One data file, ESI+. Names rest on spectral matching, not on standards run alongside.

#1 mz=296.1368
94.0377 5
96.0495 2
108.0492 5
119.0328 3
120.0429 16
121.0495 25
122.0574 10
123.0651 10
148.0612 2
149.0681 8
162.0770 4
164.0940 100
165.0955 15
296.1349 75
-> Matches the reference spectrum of N6,N6-Dimethyladenosine. Formula C12H17N5O4, ion [M+H]+, structure CN(C)c1ncnc2c1ncn2C1OC(CO)C(O)C1O. No standard was run, so an isomer is possible. tR 4.7 min.
Peak assignments: 296.1349 C12H18N5O4+ (precursor); 164.0940 C9H12N2O+•; 162.0770 C7H8N5+ (piece *n1cnc2c(N(C)C)ncnc21); 148.0612 C6H6N5+ (loss of C6H12O4); 120.0429 C7H6NO+ (loss of C5H12N4O3); 119.0328 C4H7O4+ (loss of C8H11N5)

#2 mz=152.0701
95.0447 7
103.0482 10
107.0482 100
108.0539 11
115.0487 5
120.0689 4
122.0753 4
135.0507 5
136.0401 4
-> Ion formula C8H10NO2+; adduct and structure open. tR 5.9 min.
Peak assignments: 107.0482 C7H7O+ (loss of CH3NO)

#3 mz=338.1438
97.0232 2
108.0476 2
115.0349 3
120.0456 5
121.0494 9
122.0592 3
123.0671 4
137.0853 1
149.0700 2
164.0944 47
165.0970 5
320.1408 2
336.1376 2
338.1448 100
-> Likely formula C14H19N5O5 ([M+H]+, ion C14H20N5O5+). Class: Purine nucleosides. tR 6.4 min.
Peak assignments: 338.1448 C14H20N5O5+ (precursor); 164.0944 C9H12N2O+•; 149.0700 C8H9N2O+ (loss of C6H11N3O4); 122.0592 C7H8NO+

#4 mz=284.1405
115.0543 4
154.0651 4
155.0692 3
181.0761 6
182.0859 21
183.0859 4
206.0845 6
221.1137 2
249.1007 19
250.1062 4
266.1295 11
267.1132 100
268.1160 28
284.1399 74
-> Likely formula C16H17N3O2 ([M+H]+, ion C16H18N3O2+). tR 6.5 min.
Possible structures for C16H17N3O2 [M+H]+ (probability): 0.16 NC(=O)C(CCO)Cc1nccc2c1[nH]c1ccccc12 (in silico); 0.84 none of these
Peak assignments: 284.1399 C16H18N3O2+ (precursor); 267.1132 C16H15N2O2+ (loss of NH3); 266.1295 C16H16N3O+ (loss of H2O); 249.1007 C16H13N2O+ (loss of H2O + NH3); 181.0761 C12H9N2+ (loss of C4H9NO2); 154.0651 C11H8N+ (loss of C5H10N2O2); 115.0543 C9H7+ (loss of C7H11N3O2)

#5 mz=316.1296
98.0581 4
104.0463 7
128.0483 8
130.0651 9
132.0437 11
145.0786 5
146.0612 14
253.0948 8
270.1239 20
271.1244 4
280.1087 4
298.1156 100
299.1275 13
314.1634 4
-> Likely formula C16H17N3O4 ([M+H]+, ion C16H18N3O4+). tR 6.6 min.
Possible structures for C16H17N3O4 [M+H]+ (probability): 0.19 Asperochramide D, O=C1NC(CC2(O)C(=O)Nc3ccccc32)C(=O)N2CCCC12; 0.03 O=C1C2CCCN2C(=O)C2(O)CC3(O)c4ccccc4NC3N12 (in silico); 0.03 O=C1C2C(O)C3(O)c4ccccc4NC3N2C(=O)C2CCCN12 (in silico); 0.75 none of these
Peak assignments: 298.1156 C16H16N3O3+ (loss of H2O); 280.1087 C16H14N3O2+ (loss of 2 H2O); 270.1239 C15H16N3O2+ (loss of CH2O2); 253.0948 C15H13N2O2+ (loss of CH5NO2); 132.0437 C8H6NO+ (loss of C8H12N2O3); 130.0651 C9H8N+ (loss of C7H10N2O4); 128.0483 C9H6N+ (loss of C7H12N2O4)

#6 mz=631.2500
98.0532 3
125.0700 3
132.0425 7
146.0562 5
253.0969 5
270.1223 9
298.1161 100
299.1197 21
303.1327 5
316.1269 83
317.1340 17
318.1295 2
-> Ion formula C32H35N6O8+; adduct and structure open. tR 6.7 min.
Peak assignments: 316.1269 C16H18N3O4+; 298.1161 C16H16N3O3+; 270.1223 C15H16N3O2+; 253.0969 C15H13N2O2+; 146.0562 C4H8N3O3+

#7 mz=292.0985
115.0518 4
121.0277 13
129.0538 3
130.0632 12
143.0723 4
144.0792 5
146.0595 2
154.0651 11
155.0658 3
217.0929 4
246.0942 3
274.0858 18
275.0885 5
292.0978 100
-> Likely formula C18H13NO3 ([M+H]+, ion C18H14NO3+). tR 7.7 min.
Peak assignments: 292.0978 C18H14NO3+ (precursor); 274.0858 C18H12NO2+ (loss of H2O); 154.0651 C11H8N+ (loss of C7H6O3); 146.0595 C9H8NO+ (loss of C9H6O2); 144.0792 C10H10N+ (loss of C8H4O3); 143.0723 C10H9N+•; 121.0277 C7H5O2+ (loss of C11H9NO)

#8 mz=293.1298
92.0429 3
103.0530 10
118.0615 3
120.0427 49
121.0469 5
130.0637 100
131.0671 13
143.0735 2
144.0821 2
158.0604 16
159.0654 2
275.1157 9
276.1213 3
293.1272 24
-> Likely formula C18H16N2O2 ([M+H]+, ion C18H17N2O2+). tR 8.7 min.
Peak assignments: 293.1272 C18H17N2O2+ (precursor); 275.1157 C18H15N2O+ (loss of H2O); 158.0604 C10H8NO+ (loss of C8H9NO); 130.0637 C9H8N+ (loss of C9H9NO2); 120.0427 C7H6NO+ (loss of C11H11NO); 103.0530 C8H7+ (loss of C10H10N2O2)

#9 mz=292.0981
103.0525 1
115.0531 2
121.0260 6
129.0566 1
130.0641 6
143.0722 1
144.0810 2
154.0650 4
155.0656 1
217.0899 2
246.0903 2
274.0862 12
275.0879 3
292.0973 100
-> Likely formula C18H13NO3 ([M+H]+, ion C18H14NO3+). tR 8.9 min.
Peak assignments: 292.0973 C18H14NO3+ (precursor); 274.0862 C18H12NO2+ (loss of H2O); 246.0903 C17H12NO+ (loss of CH2O2); 154.0650 C11H8N+ (loss of C7H6O3); 144.0810 C10H10N+ (loss of C8H4O3); 130.0641 C9H8N+ (loss of C9H6O3); 115.0531 C9H7+ (loss of C9H7NO3); 103.0525 C8H7+ (loss of C10H7NO3)

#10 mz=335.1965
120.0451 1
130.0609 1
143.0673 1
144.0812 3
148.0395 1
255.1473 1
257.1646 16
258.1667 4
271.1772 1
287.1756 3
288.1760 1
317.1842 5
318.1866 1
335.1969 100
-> Ion formula probably C18H27N2O4+. tR 9.0 min.
Possible structures for C18H26N2O4 [M+H]+ (probability): 0.10 Cc1cc2c3c(c1C)C(C)(C)CCN3C(=O)C(O)N2CC(O)CO; 0.90 none of these
Peak assignments: 335.1969 C18H27N2O4+ (precursor); 317.1842 C18H25N2O3+ (loss of H2O); 287.1756 C17H23N2O2+ (loss of CH4O2); 257.1646 C16H21N2O+ (loss of C2H6O3); 255.1473 C16H19N2O+ (loss of C2H8O3); 148.0395 C8H6NO2+ (loss of C10H21NO2); 144.0812 C10H10N+ (loss of C8H17NO4)

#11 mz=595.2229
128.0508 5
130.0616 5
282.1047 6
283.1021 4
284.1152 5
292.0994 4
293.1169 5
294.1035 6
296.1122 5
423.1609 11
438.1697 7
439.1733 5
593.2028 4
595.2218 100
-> C32H33F2N2O7+ fits the precursor and fragments; [M+H]+ of C32H32F2N2O7. Structure not assigned. tR 11.0 min.
Peak assignments: 595.2218 C32H33F2N2O7+ (precursor); 439.1733 C25H27O7+ (loss of C7H6F2N2); 283.1021 C17H13F2N2+

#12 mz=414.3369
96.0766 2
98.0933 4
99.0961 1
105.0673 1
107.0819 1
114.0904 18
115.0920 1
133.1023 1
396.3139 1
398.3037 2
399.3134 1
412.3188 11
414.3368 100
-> Likely formula C27H43NO2 ([M+H]+, ion C27H44NO2+). tR 11.3 min.
Possible structures for C27H43NO2 [M+H]+ (probability): 0.15 CC1=C2CC3C(CCC4CC(O)CCC43C)C2CCC12OC1CC(C)CNC1C2C; 0.06 CC1=C2CC3C(CCC4CC(O)CCC43C)C2CCC2(C1)CC1NCC(C)CC1O2; 0.04 CC1=C2CC3C(CCC4CC(=O)CCC43C)C2CCC1C(C)C1NCC(C)CC1O; 0.03 CC1CNC2C(C1)OC1(CCC3C4CC=C5CC(O)CCC5(C)C4CCC31C)C2C; 0.72 none of these
Peak assignments: 414.3368 C27H44NO2+ (precursor); 398.3037 C26H40NO2+ (loss of CH4); 114.0904 C6H12NO+

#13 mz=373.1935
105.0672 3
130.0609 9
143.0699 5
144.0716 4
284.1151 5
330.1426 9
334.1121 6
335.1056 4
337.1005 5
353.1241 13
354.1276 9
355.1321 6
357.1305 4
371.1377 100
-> Not annotated. tR 11.6 min.

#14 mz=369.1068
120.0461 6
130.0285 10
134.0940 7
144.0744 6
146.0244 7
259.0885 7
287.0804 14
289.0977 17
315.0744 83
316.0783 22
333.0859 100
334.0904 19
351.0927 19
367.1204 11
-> Likely formula C19H16N2O6 ([M+H]+, ion C19H17N2O6+). tR 12.8 min.
Peak assignments: 333.0859 C19H13N2O4+ (loss of 2 H2O); 315.0744 C19H11N2O3+ (loss of 3 H2O); 289.0977 C18H13N2O2+ (loss of CH4O4); 287.0804 C18H11N2O2+ (loss of CH6O4)

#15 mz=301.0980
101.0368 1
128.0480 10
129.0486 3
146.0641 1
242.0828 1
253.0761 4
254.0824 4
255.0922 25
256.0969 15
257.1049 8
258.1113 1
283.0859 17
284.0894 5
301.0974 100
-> Likely formula C19H12N2O2 ([M+H]+, ion C19H13N2O2+). Class: Quinolines and derivatives. tR 13.3 min.
Possible structures for C19H12N2O2 [M+H]+ (probability): 0.09 O=C(O)c1cccc2nc(-c3ccc4ccccc4n3)ccc12 (in silico); 0.06 O=C(O)c1cccc2ccc(-c3ccc4ccccc4n3)nc12; 0.85 none of these
Peak assignments: 301.0974 C19H13N2O2+ (precursor); 283.0859 C19H11N2O+ (loss of H2O); 257.1049 C18H13N2+ (loss of CO2); 256.0969 C18H12N2+•; 255.0922 C18H11N2+ (loss of CH2O2); 254.0824 C18H10N2+•; 128.0480 C9H6N+ (loss of C10H7NO2)

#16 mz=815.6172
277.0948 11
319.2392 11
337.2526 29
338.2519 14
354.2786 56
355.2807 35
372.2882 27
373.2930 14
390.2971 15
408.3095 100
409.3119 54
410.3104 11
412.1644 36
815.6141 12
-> Ion formula C48H83N2O8+; adduct and structure open. tR 14.4 min.
Peak assignments: 815.6141 C48H83N2O8+ (precursor); 410.3104 C20H44NO7+; 409.3119 C21H45O7+; 408.3095 C24H42NO4+; 390.2971 C24H40NO3+; 373.2930 C21H41O5+; 372.2882 C24H38NO2+; 355.2807 C21H39O4+; 354.2786 C24H36NO+; 338.2519 C16H36NO6+; 337.2526 C24H33O+; 319.2392 C24H31+; 277.0948 C17H13N2O2+

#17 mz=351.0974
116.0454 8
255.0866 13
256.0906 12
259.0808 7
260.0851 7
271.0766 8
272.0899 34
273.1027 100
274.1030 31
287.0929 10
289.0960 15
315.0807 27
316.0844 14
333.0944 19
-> Ion formula C19H15N2O5+; adduct and structure open. This ion alone may not settle the call. tR 14.7 min.
Peak assignments: 316.0844 C19H12N2O3+•; 289.0960 C18H13N2O2+ (loss of CH2O3); 273.1027 C18H13N2O+ (loss of CH2O4); 255.0866 C15H13NO3+•

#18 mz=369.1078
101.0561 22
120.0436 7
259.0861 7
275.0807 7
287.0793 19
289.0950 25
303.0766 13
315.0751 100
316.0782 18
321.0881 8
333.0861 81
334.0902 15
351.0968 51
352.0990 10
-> Likely formula C19H16N2O6 ([M+H]+, ion C19H17N2O6+). tR 14.7 min.
Peak assignments: 351.0968 C19H15N2O5+ (loss of H2O); 333.0861 C19H13N2O4+ (loss of 2 H2O); 315.0751 C19H11N2O3+ (loss of 3 H2O); 303.0766 C18H11N2O3+ (loss of CH6O3); 289.0950 C18H13N2O2+ (loss of CH4O4); 287.0793 C18H11N2O2+ (loss of CH6O4); 275.0807 C17H11N2O2+ (loss of C2H6O4); 259.0861 C17H11N2O+ (loss of C2H6O5); 120.0436 C7H6NO+

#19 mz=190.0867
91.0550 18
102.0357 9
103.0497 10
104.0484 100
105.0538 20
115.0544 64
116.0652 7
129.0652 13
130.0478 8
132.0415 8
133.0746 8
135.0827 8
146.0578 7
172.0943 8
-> Likely formula C11H11NO2 ([M+H]+, ion C11H12NO2+). tR 15.0 min.
Peak assignments: 115.0544 C9H7+ (loss of C2H5NO2); 104.0484 C7H6N+ (loss of C4H6O2); 91.0550 C7H7+ (loss of C4H5NO2)

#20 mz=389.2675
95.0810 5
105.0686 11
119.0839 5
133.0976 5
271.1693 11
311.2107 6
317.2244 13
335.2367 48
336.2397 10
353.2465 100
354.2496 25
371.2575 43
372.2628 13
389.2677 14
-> Ion formula C24H37O4+; adduct and structure open. Class: Steroids and steroid derivatives. tR 15.0 min.
Peak assignments: 389.2677 C24H37O4+ (precursor); 371.2575 C24H35O3+ (loss of H2O); 353.2465 C24H33O2+ (loss of 2 H2O); 335.2367 C24H31O+ (loss of 3 H2O); 317.2244 C24H29+ (loss of H8O4); 271.1693 C18H23O2+ (loss of C6H14O2); 119.0839 C9H11+; 105.0686 C8H9+

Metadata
Organism: Streptomyces
MS platform: micrOTOF-Q II
Sample metadata: insecticidal activity class: C; method: C18 reverse phase, ESI positive, micrOTOF-Q II; setting: deep sea; medium: A1 liquid medium; extract: ethyl acetate; material: bacterial culture extract
Project: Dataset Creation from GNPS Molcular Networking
Keywords: Marine, Bacteria
Repository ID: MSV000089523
